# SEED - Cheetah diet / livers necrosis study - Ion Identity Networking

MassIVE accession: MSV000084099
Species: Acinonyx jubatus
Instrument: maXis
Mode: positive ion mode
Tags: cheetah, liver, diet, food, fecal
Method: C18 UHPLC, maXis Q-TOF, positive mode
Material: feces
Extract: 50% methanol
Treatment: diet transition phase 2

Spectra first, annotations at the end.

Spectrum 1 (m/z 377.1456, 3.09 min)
120.0818   3
172.0875   21 "C10H10N3+"
173.0923   3
198.0649   6
200.0826   8 "C11H10N3O+"
216.0764   10
243.0876   100 "C12H11N4O2+"
244.0911   13
359.1324   3
377.1458   27 "C17H21N4O6+ precursor"
Spectrum 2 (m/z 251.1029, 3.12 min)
94.0655   15 "C6H8N+"
99.0078   7 "C4H3O3+"
118.0648   7
120.0445   18 "C7H6NO+"
132.0453   10 "C8H6NO+"
136.0763   7 "C8H10NO+"
146.0601   100 "C9H8NO+"
147.0645   10
174.0550   28 "C10H8NO2+"
192.0680   6
Spectrum 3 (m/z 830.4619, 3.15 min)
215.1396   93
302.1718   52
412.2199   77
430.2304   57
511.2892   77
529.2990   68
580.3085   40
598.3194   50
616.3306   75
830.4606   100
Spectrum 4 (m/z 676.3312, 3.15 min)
159.0921   77 "C10H11N2+"
173.0923   18 "C7H13N2O3+"
201.1232   20 "C9H17N2O3+"
203.1031   100 "C8H15N2O4+"
290.1351   38 "C11H20N3O6+"
369.1928   30 "C20H25N4O3+"
414.1998   73 "C17H28N5O7+"
415.2003   18
456.2214   20 "C18H30N7O7+"
474.2318   24 "C18H32N7O8+"
Spectrum 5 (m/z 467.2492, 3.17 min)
86.0968   56 "C5H12N+"
120.0808   100 "C8H10N+"
176.1069   74 "C11H14NO+"
187.1438   50 "C9H19N2O2+"
197.1297   12 "C10H17N2O2+"
215.1388   13 "C10H19N2O3+"
219.1335   27 "C9H19N2O4+"
221.1288   50 "C12H17N2O2+"
231.1123   45 "C13H15N2O2+"
249.1239   26 "C13H17N2O3+"

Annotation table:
1 (377.1456): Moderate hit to Riboflavin, Cc1cc2nc3c(=O)[nH]c(=O)nc-3n(CC(O)C(O)C(O)CO)c2cc1C; C17H20N4O6 as [M+H]+. The formula is firmer than the structure.
2 (251.1029): [M+H]+ of C12H14N2O4; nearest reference CC(=O)NC(CC(=O)c1ccccc1N)C(=O)O, or a close isomer.
3 (830.4619): No confident match or formula.
4 (676.3312): C31H46N7O10+; most likely C31H45N7O10 as [M+H]+. No structure assigned. Likely class: Polypeptides.
5 (467.2492): C22H35N4O7+; most likely C22H34N4O7 as [M+H]+. No structure assigned.
Possible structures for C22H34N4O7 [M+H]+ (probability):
  CC(C)CC(NC(=O)C(NC(=O)C(N)Cc1ccccc1)C(C)O)C(=O)NC(CO)C(=O)O (in silico): 16%
  CCC(C)C(NC(=O)C(NC(=O)C(N)Cc1ccccc1)C(C)O)C(=O)NC(CO)C(=O)O (in silico): 7%
  not listed: 77%
